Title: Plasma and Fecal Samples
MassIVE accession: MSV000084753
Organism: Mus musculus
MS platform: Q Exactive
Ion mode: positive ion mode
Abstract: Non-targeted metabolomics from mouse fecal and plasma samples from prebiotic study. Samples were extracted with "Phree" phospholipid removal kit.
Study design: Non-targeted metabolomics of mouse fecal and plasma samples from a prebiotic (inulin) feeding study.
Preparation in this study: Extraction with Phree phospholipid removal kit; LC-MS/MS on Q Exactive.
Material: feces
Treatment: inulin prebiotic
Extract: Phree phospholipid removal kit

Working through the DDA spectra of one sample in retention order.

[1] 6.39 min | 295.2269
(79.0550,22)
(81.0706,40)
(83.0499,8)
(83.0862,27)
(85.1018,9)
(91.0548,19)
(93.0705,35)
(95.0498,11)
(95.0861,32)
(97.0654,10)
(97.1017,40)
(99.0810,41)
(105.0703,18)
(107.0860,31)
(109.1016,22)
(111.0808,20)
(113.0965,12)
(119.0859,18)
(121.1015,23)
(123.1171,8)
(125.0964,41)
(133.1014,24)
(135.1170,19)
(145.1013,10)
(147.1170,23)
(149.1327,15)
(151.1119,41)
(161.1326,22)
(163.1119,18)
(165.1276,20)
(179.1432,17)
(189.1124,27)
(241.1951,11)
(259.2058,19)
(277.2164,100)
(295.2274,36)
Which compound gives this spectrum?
Ion formula C18H31O3+; adduct and structure open.
Assigned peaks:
- 79.0550 C6H7+
- 81.0706 C6H9+
- 83.0499 C5H7O+
- 83.0862 C6H11+
- 85.1018 C6H13+
- 91.0548 C7H7+
- 93.0705 C7H9+
- 95.0498 C6H7O+
- 95.0861 C7H11+
- 97.0654 C6H9O+ (C12H22O2 lost)
- 97.1017 C7H13+ (C11H18O3 lost)
- 99.0810 C6H11O+ (C12H20O2 lost)
- 105.0703 C8H9+ (C10H22O3 lost)
- 107.0860 C8H11+ (C10H20O3 lost)
- 109.1016 C8H13+ (C10H18O3 lost)
- 111.0808 C7H11O+ (C11H20O2 lost)
- 113.0965 C7H13O+ (C11H18O2 lost)
- 119.0859 C9H11+ (C9H20O3 lost)
- 121.1015 C9H13+ (C9H18O3 lost)
- 123.1171 C9H15+ (C9H16O3 lost)
- 125.0964 C8H13O+ (C10H18O2 lost)
- 133.1014 C10H13+ (C8H18O3 lost)
- 135.1170 C10H15+ (C8H16O3 lost)
- 145.1013 C11H13+ (C7H18O3 lost)
- 147.1170 C11H15+ (C7H16O3 lost)
- 149.1327 C11H17+ (C7H14O3 lost)
- 151.1119 C10H15O+ (C8H16O2 lost)
- 161.1326 C12H17+ (C6H14O3 lost)
- 163.1119 C11H15O+ (C7H16O2 lost)
- 165.1276 C11H17O+ (C7H14O2 lost)
- 179.1432 C12H19O+ (C6H12O2 lost)
- 241.1951 C18H25+ (3 H2O lost)
- 259.2058 C18H27O+ (2 H2O lost)
- 277.2164 C18H29O2+ (H2O lost)
- 295.2274 precursor

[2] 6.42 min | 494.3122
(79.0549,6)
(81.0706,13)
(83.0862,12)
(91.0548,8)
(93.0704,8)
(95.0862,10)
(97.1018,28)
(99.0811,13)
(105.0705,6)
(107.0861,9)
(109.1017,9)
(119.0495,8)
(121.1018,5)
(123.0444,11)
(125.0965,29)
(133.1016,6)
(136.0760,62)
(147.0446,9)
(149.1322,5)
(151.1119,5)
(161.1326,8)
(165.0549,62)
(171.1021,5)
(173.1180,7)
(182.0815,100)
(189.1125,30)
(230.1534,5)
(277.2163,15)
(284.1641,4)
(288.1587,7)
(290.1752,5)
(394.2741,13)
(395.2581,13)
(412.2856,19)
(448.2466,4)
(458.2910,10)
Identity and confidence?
Ion C27H44NO7+, likely [M+H]+ of C27H43NO7; structure open. Class: Carboxylic acids and derivatives.
Assigned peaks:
- 79.0549 C6H7+
- 81.0706 C6H9+
- 83.0862 C6H11+
- 91.0548 C7H7+
- 93.0704 C7H9+
- 95.0862 C7H11+
- 97.1018 C7H13+
- 99.0811 C6H11O+
- 105.0705 C8H9+
- 107.0861 C8H11+
- 109.1017 C8H13+
- 119.0495 C8H7O+
- 121.1018 C9H13+
- 123.0444 C7H7O2+
- 125.0965 C8H13O+
- 133.1016 C10H13+
- 136.0760 C8H10NO+
- 147.0446 C9H7O2+
- 149.1322 C11H17+
- 151.1119 C10H15O+
- 161.1326 C12H17+
- 165.0549 C9H9O3+
- 171.1021 C9H15O3+
- 173.1180 C9H17O3+
- 182.0815 C9H12NO3+
- 189.1125 C9H17O4+
- 230.1534 C15H20NO+
- 277.2163 C18H29O2+
- 288.1587 C17H22NO3+
- 290.1752 C17H24NO3+
- 394.2741 C26H36NO2+ (CH8O5 lost)
- 395.2581 C26H35O3+ (CH9NO4 lost)
- 412.2856 C26H38NO3+ (CH6O4 lost)
- 458.2910 C27H40NO5+ (2 H2O lost)

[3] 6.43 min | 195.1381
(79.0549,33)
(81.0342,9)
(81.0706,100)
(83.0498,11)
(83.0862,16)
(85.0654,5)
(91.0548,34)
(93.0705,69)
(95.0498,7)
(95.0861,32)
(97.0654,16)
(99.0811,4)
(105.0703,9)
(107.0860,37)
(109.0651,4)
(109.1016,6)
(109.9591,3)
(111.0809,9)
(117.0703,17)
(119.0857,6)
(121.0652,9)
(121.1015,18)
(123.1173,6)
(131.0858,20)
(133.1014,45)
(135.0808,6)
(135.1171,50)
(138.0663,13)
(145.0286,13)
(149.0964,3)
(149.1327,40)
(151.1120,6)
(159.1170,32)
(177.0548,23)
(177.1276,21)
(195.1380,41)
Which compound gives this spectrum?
Ion formula C12H19O2+; adduct and structure open.
Assigned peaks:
- 79.0549 C6H7+ (C6H12O2 lost)
- 81.0342 C5H5O+ (C7H14O lost)
- 81.0706 C6H9+ (C6H10O2 lost)
- 83.0498 C5H7O+ (C7H12O lost)
- 83.0862 C6H11+ (C6H8O2 lost)
- 85.0654 C5H9O+ (C7H10O lost)
- 91.0548 C7H7+ (C5H12O2 lost)
- 93.0705 C7H9+ (C5H10O2 lost)
- 95.0498 C6H7O+ (C6H12O lost)
- 95.0861 C7H11+ (C5H8O2 lost)
- 97.0654 C6H9O+ (C6H10O lost)
- 105.0703 C8H9+ (C4H10O2 lost)
- 107.0860 C8H11+ (C4H8O2 lost)
- 109.0651 C7H9O+ (C5H10O lost)
- 109.1016 C8H13+ (C4H6O2 lost)
- 111.0809 C7H11O+ (C5H8O lost)
- 117.0703 C9H9+ (C3H10O2 lost)
- 119.0857 C9H11+ (C3H8O2 lost)
- 121.0652 C8H9O+ (C4H10O lost)
- 121.1015 C9H13+ (C3H6O2 lost)
- 123.1173 C9H15+ (C3H4O2 lost)
- 131.0858 C10H11+ (C2H8O2 lost)
- 133.1014 C10H13+ (C2H6O2 lost)
- 135.0808 C9H11O+ (C3H8O lost)
- 135.1171 C10H15+ (C2H4O2 lost)
- 149.1327 C11H17+ (CH2O2 lost)
- 151.1120 C10H15O+ (C2H4O lost)
- 159.1170 C12H15+ (2 H2O lost)
- 177.1276 C12H17O+ (H2O lost)
- 195.1380 precursor

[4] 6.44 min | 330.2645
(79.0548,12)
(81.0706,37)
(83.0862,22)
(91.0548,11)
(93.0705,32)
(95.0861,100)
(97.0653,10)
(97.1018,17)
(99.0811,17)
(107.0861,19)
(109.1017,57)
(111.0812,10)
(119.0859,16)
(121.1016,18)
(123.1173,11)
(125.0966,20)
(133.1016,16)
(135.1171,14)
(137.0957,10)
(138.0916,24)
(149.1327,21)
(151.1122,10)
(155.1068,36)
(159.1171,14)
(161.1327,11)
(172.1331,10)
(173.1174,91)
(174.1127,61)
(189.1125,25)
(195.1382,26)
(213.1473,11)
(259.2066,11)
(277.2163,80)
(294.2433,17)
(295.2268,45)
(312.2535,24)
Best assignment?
Ion formula C18H36NO4+; adduct and structure open.
Assigned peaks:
- 79.0548 C6H7+
- 81.0706 C6H9+
- 83.0862 C6H11+
- 91.0548 C7H7+
- 93.0705 C7H9+
- 95.0861 C7H11+
- 97.0653 C6H9O+
- 97.1018 C7H13+
- 99.0811 C6H11O+
- 107.0861 C8H11+
- 109.1017 C8H13+
- 111.0812 C7H11O+
- 119.0859 C9H11+
- 121.1016 C9H13+
- 123.1173 C9H15+
- 125.0966 C8H13O+
- 133.1016 C10H13+ (C8H23NO4 lost)
- 135.1171 C10H15+ (C8H21NO4 lost)
- 137.0957 C9H13O+ (C9H23NO3 lost)
- 149.1327 C11H17+ (C7H19NO4 lost)
- 151.1122 C10H15O+ (C8H21NO3 lost)
- 155.1068 C9H15O2+ (C9H21NO2 lost)
- 159.1171 C12H15+ (C6H21NO4 lost)
- 161.1327 C12H17+ (C6H19NO4 lost)
- 172.1331 C9H18NO2+ (C9H18O2 lost)
- 173.1174 C9H17O3+ (C9H19NO lost)
- 174.1127 C8H16NO3+ (C10H20O lost)
- 189.1125 C9H17O4+ (C9H19N lost)
- 259.2066 C18H27O+ (H9NO3 lost)
- 277.2163 C18H29O2+ (2 H2O + NH3 lost)
- 294.2433 C18H32NO2+ (2 H2O lost)
- 295.2268 C18H31O3+ (H2O + NH3 lost)
- 312.2535 C18H34NO3+ (H2O lost)

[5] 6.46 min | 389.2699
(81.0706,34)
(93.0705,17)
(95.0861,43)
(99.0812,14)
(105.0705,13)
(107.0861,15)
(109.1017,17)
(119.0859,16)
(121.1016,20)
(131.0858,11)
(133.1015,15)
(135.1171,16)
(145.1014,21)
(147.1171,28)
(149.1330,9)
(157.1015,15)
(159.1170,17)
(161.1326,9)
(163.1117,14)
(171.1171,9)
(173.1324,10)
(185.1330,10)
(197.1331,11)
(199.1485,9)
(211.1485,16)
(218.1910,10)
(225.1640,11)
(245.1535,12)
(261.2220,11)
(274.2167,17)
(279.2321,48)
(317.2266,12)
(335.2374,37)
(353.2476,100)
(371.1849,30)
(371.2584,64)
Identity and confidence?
[M+H]+ of C24H36O4; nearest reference CC(CCC(=O)O)C1CCC2C3C(=O)CC4CC(=O)CCC4(C)C3CCC12C, or a close isomer.
Assigned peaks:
- 81.0706 C6H9+
- 93.0705 C7H9+
- 95.0861 C7H11+
- 105.0705 C8H9+
- 107.0861 C8H11+
- 109.1017 C8H13+
- 119.0859 C9H11+
- 121.1016 C9H13+
- 131.0858 C10H11+
- 133.1015 C10H13+
- 135.1171 C10H15+
- 145.1014 C11H13+
- 147.1171 C11H15+
- 157.1015 C12H13+
- 159.1170 C12H15+
- 163.1117 C11H15O+
- 171.1171 C13H15+
- 173.1324 C13H17+
- 185.1330 C14H17+
- 197.1331 C15H17+ (C9H20O4 lost)
- 199.1485 C15H19+ (C9H18O4 lost)
- 211.1485 C16H19+ (C8H18O4 lost)
- 225.1640 C17H21+ (C7H16O4 lost)
- 317.2266 C24H29+ (H8O4 lost)
- 335.2374 C24H31O+ (3 H2O lost)
- 353.2476 C24H33O2+ (2 H2O lost)
- 371.2584 C24H35O3+ (H2O lost)

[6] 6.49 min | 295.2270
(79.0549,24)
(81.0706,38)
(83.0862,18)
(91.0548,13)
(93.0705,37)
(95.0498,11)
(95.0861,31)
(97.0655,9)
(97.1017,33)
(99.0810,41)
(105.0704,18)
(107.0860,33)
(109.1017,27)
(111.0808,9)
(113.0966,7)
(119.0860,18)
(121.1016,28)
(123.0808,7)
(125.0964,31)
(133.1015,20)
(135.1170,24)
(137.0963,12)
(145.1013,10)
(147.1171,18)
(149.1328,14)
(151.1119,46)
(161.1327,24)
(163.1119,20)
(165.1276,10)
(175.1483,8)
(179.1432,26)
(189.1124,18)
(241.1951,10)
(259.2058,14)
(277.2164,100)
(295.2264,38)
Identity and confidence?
Ion formula C18H31O3+; adduct and structure open.
Assigned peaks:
- 79.0549 C6H7+
- 81.0706 C6H9+
- 83.0862 C6H11+
- 91.0548 C7H7+
- 93.0705 C7H9+
- 95.0498 C6H7O+
- 95.0861 C7H11+
- 97.0655 C6H9O+ (C12H22O2 lost)
- 97.1017 C7H13+ (C11H18O3 lost)
- 99.0810 C6H11O+ (C12H20O2 lost)
- 105.0704 C8H9+ (C10H22O3 lost)
- 107.0860 C8H11+ (C10H20O3 lost)
- 109.1017 C8H13+ (C10H18O3 lost)
- 111.0808 C7H11O+ (C11H20O2 lost)
- 113.0966 C7H13O+ (C11H18O2 lost)
- 119.0860 C9H11+ (C9H20O3 lost)
- 121.1016 C9H13+ (C9H18O3 lost)
- 123.0808 C8H11O+ (C10H20O2 lost)
- 125.0964 C8H13O+ (C10H18O2 lost)
- 133.1015 C10H13+ (C8H18O3 lost)
- 135.1170 C10H15+ (C8H16O3 lost)
- 137.0963 C9H13O+ (C9H18O2 lost)
- 145.1013 C11H13+ (C7H18O3 lost)
- 147.1171 C11H15+ (C7H16O3 lost)
- 149.1328 C11H17+ (C7H14O3 lost)
- 151.1119 C10H15O+ (C8H16O2 lost)
- 161.1327 C12H17+ (C6H14O3 lost)
- 163.1119 C11H15O+ (C7H16O2 lost)
- 165.1276 C11H17O+ (C7H14O2 lost)
- 175.1483 C13H19+ (C5H12O3 lost)
- 179.1432 C12H19O+ (C6H12O2 lost)
- 241.1951 C18H25+ (3 H2O lost)
- 259.2058 C18H27O+ (2 H2O lost)
- 277.2164 C18H29O2+ (H2O lost)
- 295.2264 precursor

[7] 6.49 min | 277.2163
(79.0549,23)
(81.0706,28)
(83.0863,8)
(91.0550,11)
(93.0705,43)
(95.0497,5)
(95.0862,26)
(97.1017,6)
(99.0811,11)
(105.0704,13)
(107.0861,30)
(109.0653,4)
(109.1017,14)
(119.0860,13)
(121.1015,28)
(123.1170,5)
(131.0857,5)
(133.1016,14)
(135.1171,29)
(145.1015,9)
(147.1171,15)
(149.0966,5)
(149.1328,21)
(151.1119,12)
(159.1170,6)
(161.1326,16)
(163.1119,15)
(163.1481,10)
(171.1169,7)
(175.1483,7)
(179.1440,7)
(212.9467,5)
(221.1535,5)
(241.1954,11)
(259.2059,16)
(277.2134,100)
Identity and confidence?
[M+H]+ of FA 18:4, C18H28O2; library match, given at the level the spectrum supports. Possibly an in-source product of 2.
Assigned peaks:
- 79.0549 C6H7+ (C12H22O2 lost)
- 81.0706 C6H9+ (C12H20O2 lost)
- 83.0863 C6H11+ (C12H18O2 lost)
- 91.0550 C7H7+ (C11H22O2 lost)
- 93.0705 C7H9+ (C11H20O2 lost)
- 95.0862 C7H11+ (C11H18O2 lost)
- 99.0811 C6H11O+ (C12H18O lost)
- 105.0704 C8H9+ (C10H20O2 lost)
- 107.0861 C8H11+ (C10H18O2 lost)
- 109.1017 C8H13+ (C10H16O2 lost)
- 119.0860 C9H11+ (C9H18O2 lost)
- 121.1015 C9H13+ (C9H16O2 lost)
- 123.1170 C9H15+ (C9H14O2 lost)
- 133.1016 C10H13+ (C8H16O2 lost)
- 135.1171 C10H15+ (C8H14O2 lost)
- 145.1015 C11H13+ (C7H16O2 lost)
- 147.1171 C11H15+ (C7H14O2 lost)
- 149.1328 C11H17+ (C7H12O2 lost)
- 151.1119 C10H15O+ (C8H14O lost)
- 159.1170 C12H15+ (C6H14O2 lost)
- 161.1326 C12H17+ (C6H12O2 lost)
- 163.1119 C11H15O+ (C7H14O lost)
- 163.1481 C12H19+ (C6H10O2 lost)
- 175.1483 C13H19+ (C5H10O2 lost)
- 179.1440 C12H19O+ (C6H10O lost)
- 221.1535 C14H21O2+ (C4H8 lost)
- 241.1954 C18H25+ (2 H2O lost)
- 259.2059 C18H27O+ (H2O lost)

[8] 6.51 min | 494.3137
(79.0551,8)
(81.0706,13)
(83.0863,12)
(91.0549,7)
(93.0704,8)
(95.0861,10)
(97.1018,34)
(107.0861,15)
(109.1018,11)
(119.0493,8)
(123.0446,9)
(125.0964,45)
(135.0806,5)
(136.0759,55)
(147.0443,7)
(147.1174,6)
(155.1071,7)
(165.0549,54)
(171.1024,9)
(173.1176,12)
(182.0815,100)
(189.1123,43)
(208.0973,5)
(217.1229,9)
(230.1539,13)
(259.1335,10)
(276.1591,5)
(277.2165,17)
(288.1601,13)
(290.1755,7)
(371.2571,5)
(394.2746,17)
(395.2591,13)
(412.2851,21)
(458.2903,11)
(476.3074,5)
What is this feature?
Ion C27H44NO7+, likely [M+H]+ of C27H43NO7; structure open. Class: Carboxylic acids and derivatives.
Assigned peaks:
- 79.0551 C6H7+
- 81.0706 C6H9+
- 83.0863 C6H11+
- 91.0549 C7H7+
- 93.0704 C7H9+
- 95.0861 C7H11+
- 97.1018 C7H13+
- 107.0861 C8H11+
- 109.1018 C8H13+
- 119.0493 C8H7O+
- 123.0446 C7H7O2+
- 125.0964 C8H13O+
- 135.0806 C9H11O+
- 136.0759 C8H10NO+
- 147.0443 C9H7O2+
- 147.1174 C11H15+
- 155.1071 C9H15O2+
- 165.0549 C9H9O3+
- 171.1024 C9H15O3+
- 173.1176 C9H17O3+
- 182.0815 C9H12NO3+
- 189.1123 C9H17O4+
- 208.0973 C11H14NO3+
- 217.1229 C14H17O2+
- 230.1539 C15H20NO+
- 259.1335 C16H19O3+
- 276.1591 C16H22NO3+
- 277.2165 C18H29O2+
- 288.1601 C17H22NO3+
- 290.1755 C17H24NO3+
- 371.2571 C24H35O3+ (C3H9NO4 lost)
- 394.2746 C26H36NO2+ (CH8O5 lost)
- 395.2591 C26H35O3+ (CH9NO4 lost)
- 412.2851 C26H38NO3+ (CH6O4 lost)
- 458.2903 C27H40NO5+ (2 H2O lost)
